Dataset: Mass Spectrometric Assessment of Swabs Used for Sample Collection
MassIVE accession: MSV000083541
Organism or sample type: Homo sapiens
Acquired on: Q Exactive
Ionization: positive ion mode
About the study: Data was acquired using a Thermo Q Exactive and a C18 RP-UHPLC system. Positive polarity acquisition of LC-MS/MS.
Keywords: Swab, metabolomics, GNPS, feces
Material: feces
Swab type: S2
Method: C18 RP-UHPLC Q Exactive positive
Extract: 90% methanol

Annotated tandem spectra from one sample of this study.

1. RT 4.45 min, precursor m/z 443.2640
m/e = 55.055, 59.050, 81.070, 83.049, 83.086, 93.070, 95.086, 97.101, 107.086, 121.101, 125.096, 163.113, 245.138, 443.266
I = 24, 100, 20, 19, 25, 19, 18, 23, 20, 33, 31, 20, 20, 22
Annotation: Ion formula C23H39O8+; adduct and structure open. Confidence 0.95.

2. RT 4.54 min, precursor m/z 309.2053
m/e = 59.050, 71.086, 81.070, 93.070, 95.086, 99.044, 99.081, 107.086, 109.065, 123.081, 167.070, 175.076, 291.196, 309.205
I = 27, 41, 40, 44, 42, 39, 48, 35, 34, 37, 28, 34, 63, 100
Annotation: Unknown.

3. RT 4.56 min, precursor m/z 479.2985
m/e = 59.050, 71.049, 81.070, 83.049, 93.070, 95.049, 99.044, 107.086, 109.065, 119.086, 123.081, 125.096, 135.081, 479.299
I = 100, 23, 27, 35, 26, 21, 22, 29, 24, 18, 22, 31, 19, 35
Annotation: Peaks explained: 125.096 C8H13O+, 83.049 C5H7O+, 59.050 C3H7O+. Ion formula C27H43O7+; adduct and structure open. Confidence 0.93.

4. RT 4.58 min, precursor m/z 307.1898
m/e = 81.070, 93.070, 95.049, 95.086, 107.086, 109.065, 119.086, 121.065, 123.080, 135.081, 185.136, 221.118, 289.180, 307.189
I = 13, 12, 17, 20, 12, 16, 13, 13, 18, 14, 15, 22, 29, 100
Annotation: No confident match or formula.

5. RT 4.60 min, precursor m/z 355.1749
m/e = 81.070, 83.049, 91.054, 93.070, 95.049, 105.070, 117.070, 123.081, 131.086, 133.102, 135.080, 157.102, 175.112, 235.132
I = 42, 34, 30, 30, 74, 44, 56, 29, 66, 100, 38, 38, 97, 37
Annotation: Ion C18H27O7+, likely [M+H]+ of C18H26O7; structure open. Confidence 0.94.

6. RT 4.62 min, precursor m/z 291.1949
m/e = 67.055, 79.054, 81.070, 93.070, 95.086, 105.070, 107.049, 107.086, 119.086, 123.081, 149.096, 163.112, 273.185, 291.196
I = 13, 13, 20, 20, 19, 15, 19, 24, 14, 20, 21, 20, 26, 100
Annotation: Fragments: 273.185 C18H25O2+, 107.086 C8H11+. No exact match. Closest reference: FA 18:4;O ([M+H-H2O]+ 275.2006), shifted by +15.9949 (+O). Ion formula C18H27O3+. The link is tentative.

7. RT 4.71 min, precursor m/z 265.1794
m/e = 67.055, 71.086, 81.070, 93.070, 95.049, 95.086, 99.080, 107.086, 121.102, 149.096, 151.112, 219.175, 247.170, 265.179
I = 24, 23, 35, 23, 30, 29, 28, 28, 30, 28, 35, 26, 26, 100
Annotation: Assigned ions: 151.112 C10H15O+, 81.070 C6H9+. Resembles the [M+H]+ spectrum of FA 18:3;O (m/z 295.2268); the precursor differs by -C2H6. Ion C16H25O3+, neutral C16H24O3. Treat the relationship as a lead only.

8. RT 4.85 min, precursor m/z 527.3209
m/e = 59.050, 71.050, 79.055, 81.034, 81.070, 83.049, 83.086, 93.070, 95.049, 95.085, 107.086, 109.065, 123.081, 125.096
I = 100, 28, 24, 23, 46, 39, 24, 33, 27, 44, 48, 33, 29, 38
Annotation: Fragments: 107.086 C8H11+, 59.050 C3H7O+. Ion C28H47O9+, likely [M+H]+ of C28H46O9; structure open. Confidence 0.79.

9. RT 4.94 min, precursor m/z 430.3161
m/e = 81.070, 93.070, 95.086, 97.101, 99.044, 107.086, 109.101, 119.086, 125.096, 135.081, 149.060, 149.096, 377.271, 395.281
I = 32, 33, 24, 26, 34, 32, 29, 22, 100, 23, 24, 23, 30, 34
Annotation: Assigned ions: 395.281 C23H39O5+, 125.096 C8H13O+, 107.086 C8H11+, 99.044 C5H7O2+, 93.070 C7H9+, 81.070 C6H9+. Ion C23H44NO6+, likely [M+NH4]+ of C23H40O6; structure open. Confidence 0.95.

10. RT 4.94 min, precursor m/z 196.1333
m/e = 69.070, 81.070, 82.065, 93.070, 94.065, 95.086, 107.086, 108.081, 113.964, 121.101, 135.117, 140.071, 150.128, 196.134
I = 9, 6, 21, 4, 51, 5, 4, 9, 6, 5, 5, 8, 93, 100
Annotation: Main product ions: 150.128 C10H16N+, 94.065 C6H8N+, 82.065 C5H8N+. Ion formula C11H18NO2+; adduct and structure open. Confidence 1.00.

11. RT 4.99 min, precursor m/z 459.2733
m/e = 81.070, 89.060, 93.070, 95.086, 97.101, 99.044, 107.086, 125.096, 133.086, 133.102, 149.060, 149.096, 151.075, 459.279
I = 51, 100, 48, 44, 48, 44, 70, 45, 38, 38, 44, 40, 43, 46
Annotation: Best ion formula, uncertain: C25H40NaO6+. This ion alone may not settle the call. Confidence 0.73.

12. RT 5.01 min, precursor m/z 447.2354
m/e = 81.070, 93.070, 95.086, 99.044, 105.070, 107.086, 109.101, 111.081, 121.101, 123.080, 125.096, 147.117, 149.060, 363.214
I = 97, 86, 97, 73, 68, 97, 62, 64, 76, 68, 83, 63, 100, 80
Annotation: Assigned ions: 149.060 C9H9O2+, 107.086 C8H11+, 95.086 C7H11+, 81.070 C6H9+. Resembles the [M+Na]+ spectrum of a known compound (CC(=O)OC1C(O)C(C)(O)C(C=CC(=O)O)C2(C)CCCC(C)(C)C12, m/z 377.1935); the precursor differs by +C4H6O. Formula C23H36O7, [M+Na]+. The link is tentative.
